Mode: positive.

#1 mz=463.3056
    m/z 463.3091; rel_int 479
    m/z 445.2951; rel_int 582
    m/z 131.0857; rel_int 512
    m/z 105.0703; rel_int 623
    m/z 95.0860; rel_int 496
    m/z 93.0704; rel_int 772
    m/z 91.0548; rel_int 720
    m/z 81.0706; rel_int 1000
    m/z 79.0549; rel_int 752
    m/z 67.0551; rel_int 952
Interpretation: Ion formula C27H43O6+; adduct and structure open. Estimated probability 0.95. Energy setting: 27.5.
Fragment ions: 67.0551 = C5H7+; 79.0549 = C6H7+; 81.0706 = C6H9+; 91.0548 = C7H7+; 93.0704 = C7H9+; 95.0860 = C7H11+; 105.0703 = C8H9+; 131.0857 = C10H11+; 445.2951 = C27H41O5+ (loss of H2O); 463.3091 = C27H43O6+ precursor

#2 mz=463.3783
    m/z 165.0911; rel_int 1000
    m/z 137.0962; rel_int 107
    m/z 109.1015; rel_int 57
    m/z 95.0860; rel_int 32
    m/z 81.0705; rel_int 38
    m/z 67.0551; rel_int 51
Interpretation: Ion formula probably C29H51O4+. Estimated probability 0.80. Energy setting: 27.5.
Fragment ions: 67.0551 = C5H7+; 109.1015 = C8H13+; 137.0962 = C9H13O+; 165.0911 = C10H13O2+

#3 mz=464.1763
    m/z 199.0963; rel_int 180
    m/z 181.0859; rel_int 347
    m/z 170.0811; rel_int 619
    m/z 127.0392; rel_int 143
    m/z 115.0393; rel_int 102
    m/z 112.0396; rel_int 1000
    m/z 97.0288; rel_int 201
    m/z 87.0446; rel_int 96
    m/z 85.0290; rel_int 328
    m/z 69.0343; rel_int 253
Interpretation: Ion formula C19H30NO12+; adduct and structure open. Estimated probability 0.94. Energy setting: 27.5.
Fragment ions: 69.0343 = C4H5O+; 85.0290 = C4H5O2+; 87.0446 = C4H7O2+; 97.0288 = C5H5O2+; 112.0396 = C5H6NO2+; 115.0393 = C5H7O3+; 127.0392 = C6H7O3+; 170.0811 = C8H12NO3+; 181.0859 = C10H13O3+; 199.0963 = C10H15O4+

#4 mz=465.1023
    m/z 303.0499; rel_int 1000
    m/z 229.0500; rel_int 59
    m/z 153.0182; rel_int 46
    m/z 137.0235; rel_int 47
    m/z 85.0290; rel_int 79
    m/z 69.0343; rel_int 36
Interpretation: Putatively Hyperoside (C21H20O12, [M+H]+): C1(Oc2c(-c3ccc(O)c(O)c3)oc3cc(O)cc(O)c3c2=O)OC(CO)C(O)C(O)C1O Alternative with the same formula: Isoquercitroside (O=c1c(OC2OC(C(O)CO)C(O)C2O)c(-c2ccc(O)c(O)c2)oc2cc(O)cc(O)c12). (Flavonoids). Energy setting: 27.5.
Fragment ions: 69.0343 = C4H5O+; 85.0290 = C4H5O2+; 137.0235 = C7H5O3+; 153.0182 = C7H5O4+; 229.0500 = C13H9O4+; 303.0499 = C15H11O7+

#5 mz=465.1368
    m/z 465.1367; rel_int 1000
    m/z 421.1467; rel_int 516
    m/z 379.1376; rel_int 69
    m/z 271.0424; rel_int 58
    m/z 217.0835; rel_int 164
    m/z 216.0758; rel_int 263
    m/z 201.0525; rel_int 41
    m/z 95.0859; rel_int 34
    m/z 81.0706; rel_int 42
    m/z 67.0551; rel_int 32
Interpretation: Likely formula C20H26O11 ([M+Na]+, ion C20H26NaO11+). Estimated probability 0.98. Energy setting: 27.5.
Fragment ions: 67.0551 = C5H7+; 81.0706 = C6H9+; 95.0859 = C7H11+; 201.0525 = C10H10NaO3+; 216.0758 = C11H13NaO3+•; 217.0835 = C11H14NaO3+; 271.0424 = C9H12NaO8+; 379.1376 = C17H24NaO8+ (loss of C3H2O3); 421.1467 = C19H26NaO9+ (loss of CO2); 465.1367 = C20H26NaO11+ precursor

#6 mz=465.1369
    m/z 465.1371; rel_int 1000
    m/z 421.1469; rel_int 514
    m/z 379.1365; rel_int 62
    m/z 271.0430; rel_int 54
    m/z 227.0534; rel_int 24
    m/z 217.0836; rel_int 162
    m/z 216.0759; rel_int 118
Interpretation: Likely formula C20H26O11 ([M+Na]+, ion C20H26NaO11+). Estimated probability 0.96. Energy setting: 27.5.
Fragment ions: 216.0759 = C11H13NaO3+•; 217.0836 = C11H14NaO3+; 227.0534 = C8H12NaO6+; 271.0430 = C9H12NaO8+; 379.1365 = C17H24NaO8+ (loss of C3H2O3); 421.1469 = C19H26NaO9+ (loss of CO2); 465.1371 = C20H26NaO11+ precursor
Structure candidates for C20H26O11 [M+Na]+, most likely first: CC=Cc1cc(OC)c(OC2OC(COC(=O)CC(=O)O)C(O)C(O)C2O)c(OC)c1 (in silico): 0.18; none of these: 0.82

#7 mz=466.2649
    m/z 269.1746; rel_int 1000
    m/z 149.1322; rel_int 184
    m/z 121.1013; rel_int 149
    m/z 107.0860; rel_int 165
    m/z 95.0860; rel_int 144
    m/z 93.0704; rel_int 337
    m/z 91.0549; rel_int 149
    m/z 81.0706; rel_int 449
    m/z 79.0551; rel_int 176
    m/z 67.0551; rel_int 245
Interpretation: Likely formula C21H36O10 ([M+NH4]+, ion C21H40NO10+). Estimated probability 0.96. Energy setting: 27.5.
Fragment ions: 67.0551 = C5H7+; 79.0551 = C6H7+; 81.0706 = C6H9+; 91.0549 = C7H7+; 93.0704 = C7H9+; 95.0860 = C7H11+; 107.0860 = C8H11+; 121.1013 = C9H13+; 149.1322 = C11H17+; 269.1746 = C15H25O4+

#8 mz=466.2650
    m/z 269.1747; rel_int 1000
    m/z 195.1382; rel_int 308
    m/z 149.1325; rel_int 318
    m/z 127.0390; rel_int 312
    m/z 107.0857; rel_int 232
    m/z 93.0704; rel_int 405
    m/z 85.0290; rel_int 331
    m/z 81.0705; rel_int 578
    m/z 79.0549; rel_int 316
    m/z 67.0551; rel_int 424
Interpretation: Likely formula C21H36O10 ([M+NH4]+, ion C21H40NO10+). Estimated probability 0.95. Energy setting: 27.5.
Fragment ions: 67.0551 = C5H7+; 79.0549 = C6H7+; 81.0705 = C6H9+; 85.0290 = C4H5O2+; 93.0704 = C7H9+; 107.0857 = C8H11+; 127.0390 = C6H7O3+; 149.1325 = C11H17+; 195.1382 = C12H19O2+; 269.1747 = C15H25O4+

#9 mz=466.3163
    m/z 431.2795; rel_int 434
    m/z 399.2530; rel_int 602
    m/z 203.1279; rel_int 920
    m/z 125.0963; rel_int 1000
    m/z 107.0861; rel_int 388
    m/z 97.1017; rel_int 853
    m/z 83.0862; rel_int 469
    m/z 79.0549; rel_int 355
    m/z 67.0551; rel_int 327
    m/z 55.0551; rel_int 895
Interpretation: Likely formula C26H40O6 ([M+NH4]+, ion C26H44NO6+). Estimated probability 0.98. Energy setting: 27.5.
Fragment ions: 55.0551 = C4H7+; 67.0551 = C5H7+; 79.0549 = C6H7+; 83.0862 = C6H11+; 97.1017 = C7H13+; 107.0861 = C8H11+; 125.0963 = C8H13O+; 203.1279 = C10H19O4+; 399.2530 = C25H35O4+ (loss of CH9NO2); 431.2795 = C26H39O5+ (loss of H2O + NH3)

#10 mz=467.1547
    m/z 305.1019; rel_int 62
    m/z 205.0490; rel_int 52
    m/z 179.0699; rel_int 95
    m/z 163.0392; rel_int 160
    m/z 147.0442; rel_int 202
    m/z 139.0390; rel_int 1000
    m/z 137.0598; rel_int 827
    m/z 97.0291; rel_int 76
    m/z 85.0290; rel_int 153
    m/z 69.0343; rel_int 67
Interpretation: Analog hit: Catechin 3-O-glucose | OCC1OC(OC2Cc3c(O)cc(O)cc3OC2c2ccc(O)c(O)c2)C(O)C(O)C1O | [M+H]+ | delta +14.0157 | +CH2. So [M+H]+ of C22H26O11. Reads as one more CH2 (methylated form or homolog). Treat the relationship as a lead only. Energy setting: 27.5.
Fragment ions: 85.0290 = C4H5O2+; 97.0291 = C5H5O2+; 137.0598 = C8H9O2+; 139.0390 = C7H7O3+; 147.0442 = C9H7O2+; 163.0392 = C9H7O3+; 179.0699 = C10H11O3+; 205.0490 = C11H9O4+; 305.1019 = C16H17O6+

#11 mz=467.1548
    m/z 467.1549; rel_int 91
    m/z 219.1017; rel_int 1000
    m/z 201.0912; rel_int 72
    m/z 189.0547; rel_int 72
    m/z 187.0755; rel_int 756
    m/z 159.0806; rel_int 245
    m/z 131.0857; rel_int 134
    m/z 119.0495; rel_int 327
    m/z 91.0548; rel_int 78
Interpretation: Ion formula C22H27O11+; adduct and structure open. Estimated probability 0.93. Energy setting: 27.5.
Fragment ions: 91.0548 = C7H7+; 119.0495 = C8H7O+; 131.0857 = C10H11+; 159.0806 = C11H11O+; 187.0755 = C12H11O2+; 189.0547 = C11H9O3+; 201.0912 = C13H13O2+; 219.1017 = C13H15O3+; 467.1549 = C22H27O11+ precursor

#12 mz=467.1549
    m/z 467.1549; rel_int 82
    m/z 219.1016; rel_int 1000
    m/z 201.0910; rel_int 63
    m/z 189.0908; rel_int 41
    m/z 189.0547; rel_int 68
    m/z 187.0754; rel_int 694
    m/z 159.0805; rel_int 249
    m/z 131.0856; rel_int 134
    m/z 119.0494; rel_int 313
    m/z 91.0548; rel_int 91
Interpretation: Ion formula C22H27O11+; adduct and structure open. Estimated probability 0.93. Energy setting: 27.5.
Fragment ions: 91.0548 = C7H7+; 119.0494 = C8H7O+; 131.0856 = C10H11+; 159.0805 = C11H11O+; 187.0754 = C12H11O2+; 189.0547 = C11H9O3+; 189.0908 = C12H13O2+; 201.0910 = C13H13O2+; 219.1016 = C13H15O3+; 467.1549 = C22H27O11+ precursor

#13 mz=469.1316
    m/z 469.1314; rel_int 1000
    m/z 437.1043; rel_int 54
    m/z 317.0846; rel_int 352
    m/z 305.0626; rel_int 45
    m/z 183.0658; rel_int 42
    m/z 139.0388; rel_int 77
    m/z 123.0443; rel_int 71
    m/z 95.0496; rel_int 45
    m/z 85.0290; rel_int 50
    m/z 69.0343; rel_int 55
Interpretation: Likely formula C19H26O12 ([M+Na]+, ion C19H26NaO12+). Estimated probability 0.98. Energy setting: 27.5.
Fragment ions: 69.0343 = C4H5O+; 85.0290 = C4H5O2+; 95.0496 = C6H7O+; 123.0443 = C7H7O2+; 139.0388 = C7H7O3+; 183.0658 = C9H11O4+; 317.0846 = C11H18NaO9+; 469.1314 = C19H26NaO12+ precursor
Structure candidates for C19H26O12 [M+Na]+, most likely first: COC(=O)c1ccccc1OC1OC(CO)C(O)C(O)C1OC1OCC(O)(CO)C1O (in silico): 0.06; COC(=O)c1ccc(OC2OC(CO)C(O)C(O)C2OC2OCC(O)(CO)C2O)cc1: 0.04; COC(=O)c1ccccc1OC1OC(COC2OCC(O)(CO)C2O)C(O)C(O)C1O: 0.03; none of these: 0.87

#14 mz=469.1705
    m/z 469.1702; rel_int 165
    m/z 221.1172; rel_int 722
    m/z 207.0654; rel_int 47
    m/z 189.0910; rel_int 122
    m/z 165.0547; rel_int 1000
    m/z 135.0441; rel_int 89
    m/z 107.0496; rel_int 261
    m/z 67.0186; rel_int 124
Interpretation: Ion formula probably C22H29O11+. Estimated probability 0.71. Energy setting: 27.5.
Fragment ions: 67.0186 = C4H3O+; 107.0496 = C7H7O+; 135.0441 = C8H7O2+; 165.0547 = C9H9O3+; 189.0910 = C12H13O2+; 207.0654 = C11H11O4+; 221.1172 = C13H17O3+; 469.1702 = C22H29O11+ precursor

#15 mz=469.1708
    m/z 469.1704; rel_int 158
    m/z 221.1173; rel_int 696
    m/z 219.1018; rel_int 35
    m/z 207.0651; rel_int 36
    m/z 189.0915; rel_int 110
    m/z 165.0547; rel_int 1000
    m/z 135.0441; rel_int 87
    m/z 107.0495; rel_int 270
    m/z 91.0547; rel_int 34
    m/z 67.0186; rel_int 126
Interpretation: Ion formula probably C22H29O11+. Estimated probability 0.71. Energy setting: 27.5.
Fragment ions: 67.0186 = C4H3O+; 107.0495 = C7H7O+; 135.0441 = C8H7O2+; 165.0547 = C9H9O3+; 189.0915 = C12H13O2+; 221.1173 = C13H17O3+; 469.1704 = C22H29O11+ precursor

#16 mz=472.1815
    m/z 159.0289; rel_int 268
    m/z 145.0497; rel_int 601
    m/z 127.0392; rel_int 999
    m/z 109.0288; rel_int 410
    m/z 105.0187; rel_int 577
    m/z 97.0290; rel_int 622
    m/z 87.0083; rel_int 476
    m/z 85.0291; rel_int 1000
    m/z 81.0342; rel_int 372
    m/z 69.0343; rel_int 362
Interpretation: Likely formula C21H26O11 ([M+NH4]+, ion C21H30NO11+). Estimated probability 0.98. Energy setting: 27.5.
Fragment ions: 69.0343 = C4H5O+; 81.0342 = C5H5O+; 85.0291 = C4H5O2+; 87.0083 = C3H3O3+; 97.0290 = C5H5O2+; 105.0187 = C3H5O4+; 109.0288 = C6H5O2+; 127.0392 = C6H7O3+; 145.0497 = C6H9O4+; 159.0289 = C6H7O5+

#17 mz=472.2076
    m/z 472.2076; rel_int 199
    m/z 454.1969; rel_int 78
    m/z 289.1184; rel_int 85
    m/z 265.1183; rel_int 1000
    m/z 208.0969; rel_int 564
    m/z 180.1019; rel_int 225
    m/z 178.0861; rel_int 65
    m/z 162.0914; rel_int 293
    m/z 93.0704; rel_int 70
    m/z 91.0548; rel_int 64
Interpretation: Ion formula C24H30N3O7+; adduct and structure open. Estimated probability 0.94. Energy setting: 27.5.
Fragment ions: 91.0548 = C7H7+; 93.0704 = C7H9+; 162.0914 = C10H12NO+; 178.0861 = C10H12NO2+; 180.1019 = C10H14NO2+; 208.0969 = C11H14NO3+; 265.1183 = C13H17N2O4+; 289.1184 = C15H17N2O4+; 454.1969 = C24H28N3O6+ (loss of H2O); 472.2076 = C24H30N3O7+ precursor

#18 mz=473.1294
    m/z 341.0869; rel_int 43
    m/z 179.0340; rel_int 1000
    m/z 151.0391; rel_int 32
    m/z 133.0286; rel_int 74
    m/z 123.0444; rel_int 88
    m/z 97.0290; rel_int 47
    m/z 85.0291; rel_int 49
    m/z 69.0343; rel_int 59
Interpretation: Ion formula C20H25O13+; adduct and structure open. Class: Coumarins and derivatives. Estimated probability 1.00. Energy setting: 27.5.
Fragment ions: 69.0343 = C4H5O+; 85.0291 = C4H5O2+; 97.0290 = C5H5O2+; 123.0444 = C7H7O2+; 133.0286 = C8H5O2+; 179.0340 = C9H7O4+; 341.0869 = C15H17O9+

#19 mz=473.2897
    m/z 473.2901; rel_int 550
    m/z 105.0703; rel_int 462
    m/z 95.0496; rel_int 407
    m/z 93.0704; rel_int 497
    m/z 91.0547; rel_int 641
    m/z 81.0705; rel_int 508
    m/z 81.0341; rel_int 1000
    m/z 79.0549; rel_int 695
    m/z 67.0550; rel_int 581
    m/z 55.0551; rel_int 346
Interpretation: Ion formula C28H41O6+; adduct and structure open. Estimated probability 0.98. Energy setting: 27.5.
Fragment ions: 55.0551 = C4H7+; 67.0550 = C5H7+; 79.0549 = C6H7+; 81.0341 = C5H5O+; 81.0705 = C6H9+; 91.0547 = C7H7+; 93.0704 = C7H9+; 95.0496 = C6H7O+; 105.0703 = C8H9+; 473.2901 = C28H41O6+ precursor

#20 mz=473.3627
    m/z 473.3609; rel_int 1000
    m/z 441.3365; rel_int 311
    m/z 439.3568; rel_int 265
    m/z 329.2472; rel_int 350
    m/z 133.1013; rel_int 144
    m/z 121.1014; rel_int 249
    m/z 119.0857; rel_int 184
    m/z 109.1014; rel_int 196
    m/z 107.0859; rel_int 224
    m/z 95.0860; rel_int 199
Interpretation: Likely formula C30H48O4 ([M+H]+, ion C30H49O4+). Class: Prenol lipids. Estimated probability 0.80. Energy setting: 27.5.
Fragment ions: 95.0860 = C7H11+; 107.0859 = C8H11+; 109.1014 = C8H13+; 119.0857 = C9H11+; 121.1014 = C9H13+; 133.1013 = C10H13+; 329.2472 = C22H33O2+; 441.3365 = C29H45O3+ (loss of CH4O); 473.3609 = C30H49O4+ precursor

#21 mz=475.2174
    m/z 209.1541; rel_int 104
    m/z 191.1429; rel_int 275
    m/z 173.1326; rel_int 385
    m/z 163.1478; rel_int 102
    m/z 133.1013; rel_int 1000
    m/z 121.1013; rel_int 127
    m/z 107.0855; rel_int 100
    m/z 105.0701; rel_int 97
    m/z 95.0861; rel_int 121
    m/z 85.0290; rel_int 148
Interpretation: Ion formula C22H35O11+; adduct and structure open. Estimated probability 0.95. Energy setting: 27.5.
Fragment ions: 85.0290 = C4H5O2+; 95.0861 = C7H11+; 105.0701 = C8H9+; 107.0855 = C8H11+; 121.1013 = C9H13+; 133.1013 = C10H13+; 163.1478 = C12H19+; 173.1326 = C13H17+; 191.1429 = C13H19O+; 209.1541 = C13H21O2+

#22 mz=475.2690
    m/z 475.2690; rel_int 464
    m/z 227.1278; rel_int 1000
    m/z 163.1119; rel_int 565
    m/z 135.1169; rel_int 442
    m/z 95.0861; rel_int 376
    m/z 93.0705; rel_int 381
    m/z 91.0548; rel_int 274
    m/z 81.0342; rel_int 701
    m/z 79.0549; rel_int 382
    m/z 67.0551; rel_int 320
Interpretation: Ion formula C27H39O7+; adduct and structure open. Estimated probability 0.98. Energy setting: 27.5.
Fragment ions: 67.0551 = C5H7+; 79.0549 = C6H7+; 81.0342 = C5H5O+; 91.0548 = C7H7+; 93.0705 = C7H9+; 95.0861 = C7H11+; 135.1169 = C10H15+; 163.1119 = C11H15O+; 227.1278 = C12H19O4+; 475.2690 = C27H39O7+ precursor

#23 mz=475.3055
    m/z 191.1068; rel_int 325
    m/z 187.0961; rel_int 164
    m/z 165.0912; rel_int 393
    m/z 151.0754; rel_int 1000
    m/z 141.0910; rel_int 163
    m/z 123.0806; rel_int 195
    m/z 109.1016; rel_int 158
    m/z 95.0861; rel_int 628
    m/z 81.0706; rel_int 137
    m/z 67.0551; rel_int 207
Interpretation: Ion formula C28H43O6+; adduct and structure open. Class: Prenol lipids. Estimated probability 1.00. Energy setting: 27.5.
Fragment ions: 67.0551 = C5H7+; 81.0706 = C6H9+; 95.0861 = C7H11+; 109.1016 = C8H13+; 123.0806 = C8H11O+; 141.0910 = C8H13O2+; 151.0754 = C9H11O2+; 165.0912 = C10H13O2+; 187.0961 = C9H15O4+; 191.1068 = C12H15O2+

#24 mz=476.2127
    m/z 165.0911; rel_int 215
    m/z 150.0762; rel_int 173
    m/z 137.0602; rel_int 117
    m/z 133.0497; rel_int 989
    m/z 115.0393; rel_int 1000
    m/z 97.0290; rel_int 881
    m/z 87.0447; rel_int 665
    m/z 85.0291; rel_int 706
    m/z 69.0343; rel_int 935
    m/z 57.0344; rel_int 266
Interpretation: Likely formula C21H30O11 ([M+NH4]+, ion C21H34NO11+). Class: Organooxygen compounds. Estimated probability 0.98. Energy setting: 27.5.
Fragment ions: 57.0344 = C3H5O+; 69.0343 = C4H5O+; 85.0291 = C4H5O2+; 87.0447 = C4H7O2+; 97.0290 = C5H5O2+; 115.0393 = C5H7O3+; 133.0497 = C5H9O4+; 137.0602 = C8H9O2+; 150.0762 = C5H12NO4+; 165.0911 = C10H13O2+
Structure candidates for C21H30O11 [M+NH4]+, most likely first: 2-Methoxy-4-allylphenyl 6-O-apio-furanosyl-glucopyranoside, C=CCc1ccc(OC2OC(COC3OCC(O)(CO)C3O)C(O)C(O)C2O)c(OC)c1: 0.50; Gein, C=CCc1ccc(OC2OC(COC3OCC(O)C(O)C3O)C(O)C(O)C2O)c(OC)c1: 0.04; none of these: 0.46

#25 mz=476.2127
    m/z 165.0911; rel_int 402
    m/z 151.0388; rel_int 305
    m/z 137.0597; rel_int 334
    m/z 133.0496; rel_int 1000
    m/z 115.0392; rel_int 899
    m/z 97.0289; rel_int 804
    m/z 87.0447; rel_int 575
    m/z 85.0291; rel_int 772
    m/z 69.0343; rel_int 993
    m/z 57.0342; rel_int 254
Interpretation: Likely formula C21H30O11 ([M+NH4]+, ion C21H34NO11+). Class: Organooxygen compounds. Estimated probability 0.93. Energy setting: 27.5.
Fragment ions: 57.0342 = C3H5O+; 69.0343 = C4H5O+; 85.0291 = C4H5O2+; 87.0447 = C4H7O2+; 97.0289 = C5H5O2+; 115.0392 = C5H7O3+; 133.0496 = C5H9O4+; 137.0597 = C8H9O2+; 151.0388 = C8H7O3+; 165.0911 = C10H13O2+
Structure candidates for C21H30O11 [M+NH4]+, most likely first: 2-Methoxy-4-allylphenyl 6-O-apio-furanosyl-glucopyranoside, C=CCc1ccc(OC2OC(COC3OCC(O)(CO)C3O)C(O)C(O)C2O)c(OC)c1: 0.50; Gein, C=CCc1ccc(OC2OC(COC3OCC(O)C(O)C3O)C(O)C(O)C2O)c(OC)c1: 0.04; none of these: 0.46

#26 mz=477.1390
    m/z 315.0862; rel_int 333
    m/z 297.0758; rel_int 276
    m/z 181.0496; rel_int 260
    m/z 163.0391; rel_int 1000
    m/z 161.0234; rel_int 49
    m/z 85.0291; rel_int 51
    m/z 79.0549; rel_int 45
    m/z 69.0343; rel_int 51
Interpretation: Likely formula C23H24O11 ([M+H]+, ion C23H25O11+). Estimated probability 0.84. Energy setting: 27.5.
Fragment ions: 69.0343 = C4H5O+; 79.0549 = C6H7+; 85.0291 = C4H5O2+; 161.0234 = C9H5O3+; 163.0391 = C9H7O3+; 181.0496 = C9H9O4+; 297.0758 = C17H13O5+; 315.0862 = C17H15O6+

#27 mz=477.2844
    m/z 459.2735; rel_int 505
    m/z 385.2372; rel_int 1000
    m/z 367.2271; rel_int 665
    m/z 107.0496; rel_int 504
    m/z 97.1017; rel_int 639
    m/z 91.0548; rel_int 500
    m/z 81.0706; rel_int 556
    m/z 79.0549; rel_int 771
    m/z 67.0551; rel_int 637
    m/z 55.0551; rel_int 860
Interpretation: Ion formula C27H41O7+; adduct and structure open. Estimated probability 0.95. Energy setting: 27.5.
Fragment ions: 55.0551 = C4H7+; 67.0551 = C5H7+; 79.0549 = C6H7+; 81.0706 = C6H9+; 91.0548 = C7H7+; 97.1017 = C7H13+; 107.0496 = C7H7O+; 367.2271 = C24H31O3+; 385.2372 = C24H33O4+ (loss of C3H8O3)

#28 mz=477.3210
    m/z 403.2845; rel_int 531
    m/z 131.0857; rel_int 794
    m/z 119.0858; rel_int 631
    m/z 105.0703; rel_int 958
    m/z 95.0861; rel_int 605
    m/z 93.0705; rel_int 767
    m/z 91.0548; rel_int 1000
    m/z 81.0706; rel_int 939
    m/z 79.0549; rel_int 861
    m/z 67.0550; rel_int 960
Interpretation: Ion formula C28H45O6+; adduct and structure open. Estimated probability 1.00. Energy setting: 27.5.
Fragment ions: 67.0550 = C5H7+; 79.0549 = C6H7+; 81.0706 = C6H9+; 91.0548 = C7H7+; 93.0705 = C7H9+; 95.0861 = C7H11+; 105.0703 = C8H9+; 119.0858 = C9H11+; 131.0857 = C10H11+; 403.2845 = C25H39O4+ (loss of C3H6O2)

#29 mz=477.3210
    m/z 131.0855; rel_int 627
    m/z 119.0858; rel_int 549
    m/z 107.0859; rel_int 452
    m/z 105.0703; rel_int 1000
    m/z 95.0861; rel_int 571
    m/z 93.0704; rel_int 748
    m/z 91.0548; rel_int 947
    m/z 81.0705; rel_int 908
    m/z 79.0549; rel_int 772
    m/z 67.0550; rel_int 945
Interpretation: Ion formula C28H45O6+; adduct and structure open. Estimated probability 1.00. Energy setting: 27.5.
Fragment ions: 67.0550 = C5H7+; 79.0549 = C6H7+; 81.0705 = C6H9+; 91.0548 = C7H7+; 93.0704 = C7H9+; 95.0861 = C7H11+; 105.0703 = C8H9+; 107.0859 = C8H11+; 119.0858 = C9H11+; 131.0855 = C10H11+

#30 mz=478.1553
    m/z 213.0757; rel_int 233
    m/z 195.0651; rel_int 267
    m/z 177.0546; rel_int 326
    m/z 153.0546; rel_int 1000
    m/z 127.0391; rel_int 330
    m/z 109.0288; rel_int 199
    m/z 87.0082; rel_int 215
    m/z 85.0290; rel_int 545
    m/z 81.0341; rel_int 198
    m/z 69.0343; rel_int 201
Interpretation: Likely formula C19H24O13 ([M+NH4]+, ion C19H28NO13+). Estimated probability 0.89. Energy setting: 27.5.
Fragment ions: 69.0343 = C4H5O+; 81.0341 = C5H5O+; 85.0290 = C4H5O2+; 87.0082 = C3H3O3+; 109.0288 = C6H5O2+; 127.0391 = C6H7O3+; 153.0546 = C8H9O3+; 177.0546 = C10H9O3+; 195.0651 = C10H11O4+; 213.0757 = C10H13O5+

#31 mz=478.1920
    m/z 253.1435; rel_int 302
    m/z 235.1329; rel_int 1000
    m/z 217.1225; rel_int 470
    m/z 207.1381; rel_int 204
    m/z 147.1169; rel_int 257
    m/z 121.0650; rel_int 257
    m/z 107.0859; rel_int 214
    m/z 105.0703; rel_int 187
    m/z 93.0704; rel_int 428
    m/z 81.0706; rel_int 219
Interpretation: Likely formula C20H28O12 ([M+NH4]+, ion C20H32NO12+). Estimated probability 0.97. Energy setting: 27.5.
Fragment ions: 81.0706 = C6H9+; 93.0704 = C7H9+; 105.0703 = C8H9+; 107.0859 = C8H11+; 121.0650 = C8H9O+; 147.1169 = C11H15+; 207.1381 = C13H19O2+; 217.1225 = C14H17O2+; 235.1329 = C14H19O3+; 253.1435 = C14H21O4+

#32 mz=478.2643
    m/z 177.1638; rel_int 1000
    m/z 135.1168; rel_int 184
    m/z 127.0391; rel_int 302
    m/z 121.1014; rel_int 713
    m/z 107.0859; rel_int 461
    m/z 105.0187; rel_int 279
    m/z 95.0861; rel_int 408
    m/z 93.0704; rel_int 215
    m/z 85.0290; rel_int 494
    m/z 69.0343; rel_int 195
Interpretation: Likely formula C22H36O10 ([M+NH4]+, ion C22H40NO10+). Estimated probability 0.98. Energy setting: 27.5.
Fragment ions: 69.0343 = C4H5O+; 85.0290 = C4H5O2+; 93.0704 = C7H9+; 95.0861 = C7H11+; 105.0187 = C3H5O4+; 107.0859 = C8H11+; 121.1014 = C9H13+; 127.0391 = C6H7O3+; 135.1168 = C10H15+; 177.1638 = C13H21+

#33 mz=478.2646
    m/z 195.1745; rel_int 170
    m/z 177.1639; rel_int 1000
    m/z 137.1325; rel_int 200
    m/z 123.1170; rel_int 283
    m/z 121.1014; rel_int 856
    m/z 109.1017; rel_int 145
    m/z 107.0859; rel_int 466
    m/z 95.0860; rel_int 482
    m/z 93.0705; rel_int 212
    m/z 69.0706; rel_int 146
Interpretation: Likely formula C22H36O10 ([M+NH4]+, ion C22H40NO10+). Estimated probability 0.98. Energy setting: 27.5.
Fragment ions: 69.0706 = C5H9+; 93.0705 = C7H9+; 95.0860 = C7H11+; 107.0859 = C8H11+; 109.1017 = C8H13+; 121.1014 = C9H13+; 123.1170 = C9H15+; 137.1325 = C10H17+; 177.1639 = C13H21+; 195.1745 = C13H23O+

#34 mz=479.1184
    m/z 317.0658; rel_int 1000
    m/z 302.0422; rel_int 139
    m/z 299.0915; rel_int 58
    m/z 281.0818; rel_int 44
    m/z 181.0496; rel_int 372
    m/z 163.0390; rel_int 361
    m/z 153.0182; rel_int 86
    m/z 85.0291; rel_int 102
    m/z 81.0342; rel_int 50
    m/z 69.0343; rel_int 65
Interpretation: [M+H]+ of C22H22O12. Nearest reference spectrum Isorhamnetin-3-O-glucoside, COc1cc(-c2oc3cc(O)cc(O)c3c(=O)c2OC2OC(CO)C(O)C(O)C2O)ccc1O; the fit is partial, so an isomer is as likely. Belongs to Flavonoids. Energy setting: 27.5.
Fragment ions: 69.0343 = C4H5O+; 81.0342 = C5H5O+; 85.0291 = C4H5O2+; 153.0182 = C7H5O4+; 302.0422 = C15H10O7+•; 317.0658 = C16H13O7+

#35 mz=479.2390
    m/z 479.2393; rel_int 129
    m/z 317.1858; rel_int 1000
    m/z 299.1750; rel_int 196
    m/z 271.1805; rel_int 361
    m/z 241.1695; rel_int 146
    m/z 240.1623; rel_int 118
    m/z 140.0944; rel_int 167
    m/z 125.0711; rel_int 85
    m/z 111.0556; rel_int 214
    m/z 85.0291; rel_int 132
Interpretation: Likely formula C24H34N2O8 ([M+H]+, ion C24H35N2O8+). Estimated probability 0.95. Energy setting: 27.5.
Fragment ions: 85.0291 = C4H5O2+; 111.0556 = C5H7N2O+; 125.0711 = C6H9N2O+; 240.1623 = C16H20N2+•; 241.1695 = C16H21N2+; 271.1805 = C17H23N2O+; 299.1750 = C18H23N2O2+; 317.1858 = C18H25N2O3+; 479.2393 = C24H35N2O8+ precursor

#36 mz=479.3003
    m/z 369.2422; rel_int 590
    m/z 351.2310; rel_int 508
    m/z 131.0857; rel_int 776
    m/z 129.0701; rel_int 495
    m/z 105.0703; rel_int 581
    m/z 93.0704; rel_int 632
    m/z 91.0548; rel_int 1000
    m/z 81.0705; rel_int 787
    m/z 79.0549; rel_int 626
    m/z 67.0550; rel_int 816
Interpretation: Ion formula C27H43O7+; adduct and structure open. Estimated probability 0.98. Energy setting: 27.5.
Fragment ions: 67.0550 = C5H7+; 79.0549 = C6H7+; 81.0705 = C6H9+; 91.0548 = C7H7+; 93.0704 = C7H9+; 105.0703 = C8H9+; 129.0701 = C10H9+; 131.0857 = C10H11+; 369.2422 = C24H33O3+

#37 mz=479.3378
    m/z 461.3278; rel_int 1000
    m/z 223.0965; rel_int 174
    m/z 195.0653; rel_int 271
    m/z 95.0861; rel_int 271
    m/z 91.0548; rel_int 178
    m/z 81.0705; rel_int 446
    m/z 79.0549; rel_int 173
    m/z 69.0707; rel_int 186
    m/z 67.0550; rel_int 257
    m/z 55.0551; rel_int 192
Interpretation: Ion formula C28H47O6+; adduct and structure open. Estimated probability 0.99. Energy setting: 27.5.
Fragment ions: 55.0551 = C4H7+; 67.0550 = C5H7+; 69.0707 = C5H9+; 79.0549 = C6H7+; 81.0705 = C6H9+; 91.0548 = C7H7+; 95.0861 = C7H11+; 195.0653 = C10H11O4+; 223.0965 = C12H15O4+; 461.3278 = C28H45O5+ (loss of H2O)

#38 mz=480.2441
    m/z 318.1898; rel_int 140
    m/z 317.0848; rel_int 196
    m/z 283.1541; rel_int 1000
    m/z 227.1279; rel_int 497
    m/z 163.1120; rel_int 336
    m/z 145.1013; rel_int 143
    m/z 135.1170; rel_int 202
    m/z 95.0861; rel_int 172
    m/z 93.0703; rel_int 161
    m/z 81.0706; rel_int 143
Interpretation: Likely formula C21H34O11 ([M+NH4]+, ion C21H38NO11+). Estimated probability 0.96. Energy setting: 27.5.
Fragment ions: 81.0706 = C6H9+; 93.0703 = C7H9+; 95.0861 = C7H11+; 135.1170 = C10H15+; 145.1013 = C11H13+; 163.1120 = C11H15O+; 227.1279 = C12H19O4+; 283.1541 = C15H23O5+

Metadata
Study organism: Artocarpus heterophyllus
Acquired on: Q Exactive
Project: Reference metabolome of Artocarpus heterophyllus, several tissues, redundant spectra removed
